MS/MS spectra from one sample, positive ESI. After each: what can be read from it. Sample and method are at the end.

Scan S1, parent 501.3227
95.0862:65[C7H11+] 105.0705:27[C8H9+] 107.0861:43[C8H11+] 109.1017:37[C8H13+] 119.0860:25[C9H11+] 121.1015:33[C9H13+] 133.1017:25[C10H13+] 145.1014:33[C11H13+] 147.1173:47[C11H15+] 159.1174:71[C12H15+] 161.1329:58[C12H17+] 173.1330:66[C13H17+] 175.1487:50[C13H19+] 185.1331:100[C14H17+] 187.1485:42[C14H19+] 199.1488:94[C15H19+] 201.1643:30[C15H21+] 205.1230:50 207.1389:37 219.1386:22[C14H19O2+] 221.1541:34[C14H21O2+] 231.1383:46 245.1546:32[C16H21O2+] 299.2004:27 419.2971:49[C29H39O2+] 437.3076:58[C29H41O3+] 465.3019:43[C30H41O4+] 483.3123:67[C30H43O5+]
Annotation: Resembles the [M+H]+ spectrum of ilexgeninA (CC1CCC2(C(=O)O)CCC3(C)C(=CCC4C5(C)CCC(O)C(C)(C(=O)O)C5CCC43C)C2C1(C)O, m/z 503.3367); the precursor differs by -H2. Likely C30H44O6, observed as [M+H]+. Treat the relationship as a lead only. Retention time: 14.7 min.

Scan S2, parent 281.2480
55.0552:24[C4H7+] 57.0709:31[C4H9+] 67.0551:29[C5H7+] 69.0708:88[C5H9+] 71.0864:21[C5H11+] 81.0707:74[C6H9+] 83.0863:96[C6H11+] 93.0706:27[C7H9+] 95.0863:92[C7H11+] 97.0655:20[C6H9O+] 97.1019:100[C7H13+] 107.0862:34[C8H11+] 109.1018:72[C8H13+] 111.1175:53[C8H15+] 119.0861:28[C9H11+] 121.1017:56[C9H13+] 123.0810:29[C8H11O+] 123.1174:35[C9H15+] 133.1017:36[C10H13+] 135.1173:46[C10H15+] 147.1174:38[C11H15+] 149.1330:38[C11H17+] 161.1330:31 163.1487:28[C12H19+] 175.1488:24 245.1550:21 245.2271:42[C18H29+] 263.2376:30[C18H31O+]
Annotation: Composition C18H33O2+; not identified further. Retention time: 14.6 min.

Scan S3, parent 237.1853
57.0709:8[C4H9+] 67.0552:9[C5H7+] 69.0708:8[C5H9+] 81.0708:34[C6H9+] 95.0863:55[C7H11+] 107.0863:17[C8H11+] 109.0655:13[C7H9O+] 109.1018:54[C8H13+] 121.1017:27[C9H13+] 123.0812:11[C8H11O+] 123.1172:17[C9H15+] 135.0808:8[C9H11O+] 135.1173:9[C10H15+] 137.0965:12[C9H13O+] 159.1171:12[C12H15+] 161.1329:8[C12H17+] 163.0760:9 173.1333:9[C13H17+] 177.1279:14[C12H17O+] 177.1645:11[C13H21+] 179.1076:12[C11H15O2+] 191.1437:100[C13H19O+] 193.1595:14[C13H21O+] 201.1286:11 201.1647:11[C15H21+] 219.1389:38 219.1737:14 237.1853:23[C15H25O2+ (precursor)]
Annotation: Composition C15H25O2+; not identified further. Retention time: 14.7 min.

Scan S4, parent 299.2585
55.0553:26[C4H7+] 57.0709:25[C4H9+] 67.0552:27[C5H7+] 69.0708:77[C5H9+] 81.0707:59[C6H9+] 83.0864:88[C6H11+] 89.0604:14 93.0707:18[C7H9+] 95.0863:68[C7H11+] 97.0656:17[C6H9O+] 97.1019:100[C7H13+] 107.0861:25[C8H11+] 109.1018:57[C8H13+] 111.1175:42[C8H15+] 119.0861:20[C9H11+] 121.1018:41[C9H13+] 123.0810:23[C8H11O+] 123.1174:27[C9H15+] 133.1015:26[C10H13+] 135.1173:35[C10H15+] 147.1173:24[C11H15+] 149.1330:34[C11H17+] 161.1331:27[C12H17+] 163.1488:24[C12H19+] 175.1486:22 189.1643:14 245.2270:28[C18H29+] 263.2379:23[C18H31O+]
Annotation: Composition C18H35O3+; not identified further. Retention time: 14.6 min.

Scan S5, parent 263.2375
57.0707:10[C4H9+] 67.0553:39[C5H7+] 69.0709:17[C5H9+] 79.0549:15[C6H7+] 81.0707:94[C6H9+] 83.0863:20[C6H11+] 91.0550:11[C7H7+] 93.0707:31[C7H9+] 95.0862:95[C7H11+] 97.0653:11[C6H9O+] 97.1018:14[C7H13+] 105.0705:20[C8H9+] 107.0861:27[C8H11+] 109.1018:61[C8H13+] 119.0861:23[C9H11+] 121.1018:47[C9H13+] 123.0811:19[C8H11O+] 123.1174:30[C9H15+] 133.1018:26[C10H13+] 135.1174:38[C10H15+] 147.1177:21[C11H15+] 149.1331:32[C11H17+] 161.1332:19[C12H17+] 163.1485:21[C12H19+] 218.0975:50 245.1552:16 245.2272:45[C18H29+] 263.2379:100[C18H31O+ (precursor)]
Annotation: Composition C18H31O+; not identified further. Co-elutes with S2, which gives this ion as a fragment: possibly formed in the source. Retention time: 14.6 min.

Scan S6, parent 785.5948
81.0706:6[C6H9+] 95.0862:4[C7H11+] 107.0861:6[C8H11+] 109.1017:5[C8H13+] 121.1017:8[C9H13+] 135.1173:19[C10H15+] 147.1172:8[C11H15+] 149.1330:6[C11H17+] 161.1329:10[C12H17+] 175.1488:8[C13H19+] 189.1644:6[C14H21+] 195.1386:6[C12H19O2+] 201.1646:5[C15H21+] 203.1801:5[C15H23+] 215.1801:6[C16H23+] 221.1543:8[C14H21O2+] 229.1957:4 235.1699:5[C15H23O2+] 243.2113:6[C18H27+] 247.1698:6[C16H23O2+] 249.1852:4[C16H25O2+] 261.1858:7[C17H25O2+] 263.2010:5[C17H27O2+] 275.2013:7[C18H27O2+] 321.2586:7[C24H33+] 339.2690:11[C24H35O+] 357.2795:100[C24H37O2+] 358.2834:6
Annotation: Composition C48H81O8+; not identified further. Likely class: Steroids and steroid derivatives. Retention time: 14.8 min.
Possible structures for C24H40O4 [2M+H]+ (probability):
- 30% Deoxycholic acid, CC(CCC(=O)O)C1CCC2C3CCC4CC(O)CCC4(C)C3CC(O)C12C
- 14% ChenoDeoxyCholic acid, CC(CCC(=O)O)C1CCC2C3C(O)CC4CC(O)CCC4(C)C3CCC12C
- 7% Hyodeoxycholic acid, CC(CCC(=O)O)C1CCC2C3CC(O)C4CC(O)CCC4(C)C3CCC12C
- 4% 1beta,3alpha-Dihydroxy-5beta-cholan-24-oic Acid, CC(CCC(=O)O)C1CCC2C3CCC4CC(O)CC(O)C4(C)C3CCC12C
- 4% CC(CCC(=O)O)C1CCC2C3CCC4CC(O)CCC4(C)C3C(O)CC12C
- 41% none of these

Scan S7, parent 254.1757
57.0709:6[C4H9+] 69.0707:4 81.0707:8[C6H9+] 83.0864:3 93.0707:4 95.0863:7[C7H11+] 97.0655:4[C6H9O+] 107.0861:4[C8H11+] 109.0656:7[C7H9O+] 109.1019:6[C8H13+] 111.0810:4[C7H11O+] 121.1017:6[C9H13+] 123.0811:4 135.0809:4 135.1174:4 137.0966:6[C9H13O+] 163.0755:5 177.1282:3 191.1436:100[C13H19O+] 193.1596:18[C13H21O+] 194.1265:7 195.1383:10[C12H19O2+] 201.1282:9[C14H17O+] 219.1387:55[C14H19O2+] 237.1493:78[C14H21O3+]
Annotation: Ion C14H24NO3+, likely [M+NH4]+ of C14H20O3; structure open. Retention time: 14.8 min.

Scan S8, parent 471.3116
55.0553:11[C4H7+] 83.0500:10[C5H7O+] 95.0863:15[C7H11+] 107.0863:11[C8H11+] 109.1017:14[C8H13+] 119.0860:13[C9H11+] 121.1017:13[C9H13+] 133.1018:12[C10H13+] 145.1019:9[C11H13+] 147.1170:11[C11H15+] 149.0966:100[C10H13O+] 159.1174:18[C12H15+] 161.1327:15[C12H17+] 173.1332:12[C13H17+] 177.1280:12[C12H17O+] 185.1332:25[C14H17+] 187.1488:20[C14H19+] 199.1489:14[C15H19+] 203.1437:12[C14H19O+] 205.1591:9[C14H21O+] 233.1542:16[C15H21O2+] 325.2539:20[C23H33O+] 341.2497:10[C23H33O2+] 355.2638:10[C24H35O2+] 407.2954:11[C28H39O2+] 425.3069:12[C28H41O3+] 453.2993:14 471.3131:9[C29H43O5+ (precursor)]
Annotation: Composition C29H43O5+; not identified further. Retention time: 14.7 min.

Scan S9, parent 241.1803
57.0709:47[C4H9+] 67.0553:34[C5H7+] 69.0709:48[C5H9+] 71.0865:29[C5H11+] 81.0708:66[C6H9+] 83.0863:42[C6H11+] 85.0659:28[C5H9O+] 93.0706:46[C7H9+] 95.0862:93[C7H11+] 97.0656:24[C6H9O+] 99.0810:24[C6H11O+] 107.0861:89[C8H11+] 109.1018:66[C8H13+] 111.0812:29[C7H11O+] 119.0860:25[C9H11+] 121.1018:100[C9H13+] 123.0811:54[C8H11O+] 123.1174:65[C9H15+] 125.0966:59[C8H13O+] 135.1172:31[C10H15+] 147.1174:32[C11H15+] 163.1486:38[C12H19+] 165.1280:39[C11H17O+] 177.1638:40[C13H21+] 181.1594:54[C12H21O+] 187.1492:31[C14H19+] 205.1598:36[C14H21O+] 223.1701:42[C14H23O2+]
Annotation: Composition C14H25O3+; not identified further. Retention time: 14.8 min.

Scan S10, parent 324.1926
111.0811:2 123.0810:2 165.1033:3[C9H13N2O+] 193.0979:25[C10H13N2O2+] 211.1092:2 278.1872:61[C15H24N3O2+] 306.1814:7[C16H24N3O3+] 324.1927:100[C16H26N3O4+ (precursor)]
Annotation: Ion C16H26N3O4+, likely [M+H]+ of C16H25N3O4; structure open. Likely class: Carboxylic acids and derivatives. Retention time: 14.8 min.

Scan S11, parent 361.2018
81.0708:16[C6H9+] 93.0708:12[C7H9+] 95.0499:28[C6H7O+] 95.0863:25[C7H11+] 105.0706:12[C8H9+] 107.0863:13[C8H11+] 109.1016:12[C8H13+] 119.0860:19[C9H11+] 121.1017:20[C9H13+] 123.0447:100[C7H7O2+] 123.0810:11[C8H11O+] 133.1019:14[C10H13+] 141.0551:25[C7H9O3+] 145.1016:25[C11H13+] 147.1173:25[C11H15+] 175.1122:13[C12H15O+] 175.1486:19[C13H19+] 201.0920:18[C13H13O2+] 201.1281:16[C14H17O+] 203.1439:34[C14H19O+] 215.1438:14[C15H19O+] 221.1537:14[C14H21O2+] 279.1751:23[C20H23O+] 297.1859:41[C20H25O2+] 307.1703:20[C21H23O2+] 315.1977:12[C20H27O3+] 325.1812:41[C21H25O3+] 343.1913:34[C21H27O4+]
Annotation: Composition C21H29O5+; not identified further. Likely class: Prenol lipids. Retention time: 14.7 min.

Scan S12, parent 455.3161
81.0708:62[C6H9+] 83.0503:32[C5H7O+] 93.0705:41[C7H9+] 95.0862:100[C7H11+] 99.0446:56[C5H7O2+] 107.0862:67[C8H11+] 109.0659:35[C7H9O+] 109.1018:54[C8H13+] 111.0811:56[C7H11O+] 119.0862:42[C9H11+] 121.1016:68[C9H13+] 123.0810:83[C8H11O+] 125.0968:50[C8H13O+] 133.1016:49[C10H13+] 135.1172:41[C10H15+] 145.1019:65[C11H13+] 147.1177:49[C11H15+] 153.0915:93[C9H13O2+] 159.1174:52[C12H15+] 161.1332:38[C12H17+] 169.1015:63[C13H13+] 171.1180:76[C13H15+] 173.1332:51[C13H17+] 187.1482:39[C14H19+] 278.2048:33[C21H26+•] 279.2116:66[C21H27+] 397.2749:63[C26H37O3+] 437.3097:49
Annotation: Composition C29H43O4+; not identified further. Retention time: 14.7 min.

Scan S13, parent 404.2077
69.0344:11[C4H5O+] 83.0499:3 93.0706:5[C7H9+] 105.0705:100[C8H9+] 111.0447:4[C6H7O2+] 121.0653:49[C8H9O+] 129.0551:8[C6H9O3+] 147.0656:7[C6H11O4+]
Annotation: Ion C22H30NO6+, likely [M+NH4]+ of C22H26O6; structure open. Retention time: 14.6 min.
Possible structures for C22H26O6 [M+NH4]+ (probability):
- 47% Cc1ccc(C2OC3COC(c4ccc(C)cc4)OC3C(C(O)CO)O2)cc1
- 9% Cc1ccc(C2OCC(C(O)C(O)C3COC(c4ccc(C)cc4)O3)O2)cc1
- 4% Cc1ccccc1C1OC2COC(c3ccccc3C)OC2C(C(O)CO)O1
- 3% Cc1ccc(C2OCC(C3OC(c4ccc(C)cc4)OC3C(O)CO)O2)cc1
- 37% none of these

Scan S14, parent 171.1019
55.0552:28[C4H7+] 57.0708:15 67.0551:9[C5H7+] 69.0708:85[C5H9+] 71.0500:15[C4H7O+] 79.0550:11[C6H7+] 81.0707:16[C6H9+] 83.0499:14[C5H7O+] 83.0864:53[C6H11+] 89.0716:14 93.0707:43[C7H9+] 95.0498:12[C6H7O+] 95.0864:20[C7H11+] 97.0655:22[C6H9O+] 97.1019:17[C7H13+] 107.0862:48[C8H11+] 109.1018:15[C8H13+] 111.0446:23[C6H7O2+] 111.0811:100[C7H11O+] 113.0602:12[C6H9O2+] 125.0601:12[C7H9O2+] 125.0966:71[C8H13O+] 125.1329:12 135.1172:32 153.0547:13 153.0916:46[C9H13O2+] 153.1278:33 171.1016:16[C9H15O3+ (precursor)]
Annotation: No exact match. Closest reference: 6-[(2Z)-pent-2-en-1-yl]oxan-2-one, CCC=CCC1CCCC(=O)O1 ([M+H]+ 169.1223), shifted by +1.9793 (+O -CH2). So [M+H]+ of C9H14O3. The formula is firmer than the structure. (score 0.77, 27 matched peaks). Retention time: 14.7 min.

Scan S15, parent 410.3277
81.0707:8[C6H9+] 95.0862:9[C7H11+] 107.0861:9[C8H11+] 109.1017:8[C8H13+] 121.1018:11[C9H13+] 133.1015:5[C10H13+] 135.1173:22[C10H15+] 147.1173:12[C11H15+] 149.1330:9[C11H17+] 161.1330:14[C12H17+] 165.0914:6 175.1487:11[C13H19+] 189.1644:7[C14H21+] 195.1385:8[C12H19O2+] 201.1648:7[C15H21+] 203.1799:6 215.1802:8[C16H23+] 221.1540:9[C14H21O2+] 229.1953:6 235.1698:6 243.2117:6 247.1703:7 261.1859:7 263.2017:6 275.2019:7 321.2585:8[C24H33+] 339.2693:12[C24H35O+] 357.2796:100[C24H37O2+]
Annotation: Formula C24H40O4, ion [M+NH4]+. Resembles Deoxycholic acid (CC(CCC(=O)O)C1CCC2C3CCC4CC(O)CCC4(C)C3CC(O)C12C) but not peak for peak; possibly an isomer. The spectrum does not separate it from ChenoDeoxyCholic acid (CC(CCC(=O)O)C1CCC2C3C(O)CC4CC(O)CCC4(C)C3CCC12C). Compound class: Steroids and steroid derivatives. Retention time: 14.8 min.

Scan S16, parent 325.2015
69.0708:29[C5H9+] 81.0707:43[C6H9+] 93.0707:30[C7H9+] 95.0863:56[C7H11+] 97.0655:36[C6H9O+] 99.0813:31[C6H11O+] 107.0863:28[C8H11+] 109.0656:21[C7H9O+] 109.1019:48[C8H13+] 111.0811:100[C7H11O+] 113.0605:24[C6H9O2+] 119.0861:24[C9H11+] 121.1018:39[C9H13+] 123.0812:67[C8H11O+] 123.1173:26[C9H15+] 125.0968:27[C8H13O+] 133.1016:21[C10H13+] 137.0965:32[C9H13O+] 163.1123:24[C11H15O+] 169.0865:27[C9H13O3+] 209.1177:27[C12H17O3+] 237.1132:56[C13H17O4+] 261.2213:24 271.1702:28[C18H23O2+] 289.1814:55[C18H25O3+] 289.2176:95 307.1917:71[C18H27O4+] 307.2282:77
Annotation: Composition C18H29O5+; not identified further. Retention time: 14.5 min.

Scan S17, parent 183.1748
57.0345:20[C3H5O+] 57.0709:25[C4H9+] 67.0552:23[C5H7+] 69.0708:38[C5H9+] 71.0500:17[C4H7O+] 81.0706:54[C6H9+] 83.0864:26[C6H11+] 85.0656:33[C5H9O+] 93.0708:18[C7H9+] 95.0862:100[C7H11+] 105.0341:54 107.0860:29 109.0652:20 109.1017:66[C8H13+] 113.9643:37 119.0861:16 121.1015:19[C9H13+] 123.0811:71 123.1173:77[C9H15+] 125.0967:32[C8H13O+] 137.0965:31 137.1333:24[C10H17+] 141.9592:23 147.1165:19 165.0914:44 165.1275:32 165.1641:32[C12H21+] 183.1749:31[C12H23O+ (precursor)]
Annotation: Ion C12H23O+, likely [M+H]+ of C12H22O; structure open. Retention time: 14.8 min.

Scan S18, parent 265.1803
57.0710:32[C4H9+] 67.0551:35[C5H7+] 69.0708:42[C5H9+] 81.0707:72[C6H9+] 83.0861:31[C6H11+] 93.0706:33[C7H9+] 95.0500:26[C6H7O+] 95.0862:100[C7H11+] 107.0862:46[C8H11+] 109.0654:28[C7H9O+] 109.1018:66[C8H13+] 119.0860:37[C9H11+] 121.1017:52[C9H13+] 123.0810:30[C8H11O+] 123.1173:59[C9H15+] 131.0860:36[C10H11+] 135.0807:42[C9H11O+] 137.1328:25[C10H17+] 145.1015:25[C11H13+] 149.0969:39[C10H13O+] 159.1174:55[C12H15+] 173.1336:31[C13H17+] 187.1120:28[C13H15O+] 187.1484:39[C14H19+] 201.1647:29[C15H21+] 229.1595:39[C16H21O+] 247.1699:48[C16H23O2+] 265.1802:77[C16H25O3+ (precursor)]
Annotation: Composition C16H25O3+; not identified further. Retention time: 14.8 min.
Possible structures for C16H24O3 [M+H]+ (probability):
- 7% 4-epi-brefeldin C, CC1CCCC=CC2CCCC2C(O)C=CC(=O)O1
- 6% COC1OC(=O)C2=CCC3C(C)(C)CCCC3(C)C21
- 87% none of these

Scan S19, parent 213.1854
55.0552:24[C4H7+] 57.0710:27[C4H9+] 67.0552:36[C5H7+] 69.0709:60[C5H9+] 81.0707:76[C6H9+] 83.0864:54[C6H11+] 85.0656:34[C5H9O+] 93.0706:52[C7H9+] 95.0863:88[C7H11+] 97.0654:36[C6H9O+] 97.1018:53[C7H13+] 99.0813:27[C6H11O+] 107.0862:70[C8H11+] 109.1019:65[C8H13+] 111.0811:44[C7H11O+] 121.1018:81 123.1173:45[C9H15+] 125.0969:23[C8H13O+] 135.1173:100[C10H15+] 137.0964:36 139.1117:32[C9H15O+] 149.1330:56[C11H17+] 153.0913:29 177.1286:39 177.1644:91[C13H21+] 195.1385:93 195.1750:34[C13H23O+] 213.1839:37[C13H25O2+ (precursor)]
Annotation: Ion C13H25O2+, likely [M+H]+ of C13H24O2; structure open. Retention time: 14.6 min.

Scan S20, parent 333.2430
81.0707:18[C6H9+] 85.0656:25[C5H9O+] 93.0708:14[C7H9+] 95.0863:31[C7H11+] 107.0863:19[C8H11+] 109.1017:15[C8H13+] 111.0812:25[C7H11O+] 119.0862:13[C9H11+] 121.1018:19[C9H13+] 123.0810:14[C8H11O+] 131.0860:12[C10H11+] 133.1017:18[C10H13+] 135.1173:13[C10H15+] 145.1017:17[C11H13+] 147.1172:26[C11H15+] 159.1174:18[C12H15+] 161.1328:23[C12H17+] 171.1174:14[C13H15+] 173.1332:24[C13H17+] 227.1805:14[C17H23+] 239.1802:25[C18H23+] 251.1802:13[C19H23+] 253.1959:18[C19H25+] 255.2117:66[C19H27+] 273.2219:23[C19H29O+] 279.2106:29 297.2222:100[C21H29O+] 315.2321:22[C21H31O2+]
Annotation: Ion C21H33O3+, likely [M+H]+ of C21H32O3; structure open. Likely class: Steroids and steroid derivatives. Retention time: 14.6 min.
Possible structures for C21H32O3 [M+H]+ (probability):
- 30% 11alpha-Hydroxy-5beta-pregnane-3,20-dione, CC(=O)C1CCC2C3CCC4CC(=O)CCC4(C)C3C(O)CC12C
- 13% CC(=O)C1CCC2C3CCC4CC(O)CCC4(C)C3C3OC3C12C
- 5% 12-hydroxypregnane-3,20-dione, CC(=O)C1CCC2C3CCC4CC(=O)CCC4(C)C3CC(O)C12C
- 3% 5beta-dihydrodeoxycorticosterone, CC12CCC(=O)CC1CCC1C2CCC2(C)C(C(=O)CO)CCC12
- 49% none of these

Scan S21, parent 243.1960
55.0552:23[C4H7+] 57.0709:22[C4H9+] 67.0552:39[C5H7+] 69.0709:49[C5H9+] 71.0501:23 81.0707:69[C6H9+] 83.0864:49[C6H11+] 85.0656:24[C5H9O+] 93.0707:31[C7H9+] 95.0863:83[C7H11+] 97.0656:24[C6H9O+] 97.1020:59[C7H13+] 105.0705:15[C8H9+] 107.0862:50[C8H11+] 109.1018:65[C8H13+] 111.0813:21[C7H11O+] 111.1175:20[C8H15+] 119.0861:48[C9H11+] 121.1018:47[C9H13+] 123.1174:70[C9H15+] 125.0968:18[C8H13O+] 127.1123:32 133.1017:59[C10H13+] 137.0965:19 147.1174:36[C11H15+] 161.1329:20 189.1645:100[C14H21+] 207.1751:32[C14H23O+]
Annotation: Level 3: related to the [M+H]+ ion of 16-hydroxypalmitic acid, O=C(O)CCCCCCCCCCCCCCCO, with -C2H6 (-30.0470 Da). That gives C14H26O3 ([M+H]+). The scaffold is a hypothesis. Retention time: 14.7 min.

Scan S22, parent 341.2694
67.0552:9[C5H7+] 69.0708:15[C5H9+] 79.0550:10[C6H7+] 81.0707:34[C6H9+] 83.0862:14[C6H11+] 85.0656:17[C5H9O+] 93.0707:19[C7H9+] 95.0498:24[C6H7O+] 95.0863:36[C7H11+] 97.0655:21[C6H9O+] 105.0705:9[C8H9+] 107.0862:19[C8H11+] 109.0654:100[C7H9O+] 109.1019:27[C8H13+] 111.0810:67[C7H11O+] 113.0603:9[C6H9O2+] 119.0861:13[C9H11+] 121.1017:30[C9H13+] 123.0809:16[C8H11O+] 123.1173:14[C9H15+] 127.0758:8[C7H11O2+] 133.1019:11[C10H13+] 135.1170:10[C10H15+] 137.0966:14 139.1123:8[C9H15O+] 147.1169:8[C11H15+] 149.1328:13[C11H17+] 151.1123:8[C10H15O+]
Annotation: Level 3: related to the [M+H]+ ion of methyl (2E,4E,8E)-7,13-dihydroxy-4,8,12-trimethyltetradeca-2,4,8-trienoate, COC(=O)C=CC(C)=CCC(O)C(C)=CCCC(C)C(C)O, with +C2H6 (+30.0470 Da). Ion C20H37O4+, neutral C20H36O4. The link is tentative. Retention time: 14.6 min.

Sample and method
Sample origin: Mus musculus
Instrument: Q-Exactive
Preparation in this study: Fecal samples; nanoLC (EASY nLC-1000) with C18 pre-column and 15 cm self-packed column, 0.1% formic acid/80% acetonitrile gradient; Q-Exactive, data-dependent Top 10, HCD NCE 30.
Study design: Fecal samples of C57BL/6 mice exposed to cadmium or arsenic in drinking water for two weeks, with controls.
Medium: drinking water
Time: 2 weeks exposure
Material: feces
Strain: C57BL/6
Method: nanoLC Q-Exactive positive DDA
Project: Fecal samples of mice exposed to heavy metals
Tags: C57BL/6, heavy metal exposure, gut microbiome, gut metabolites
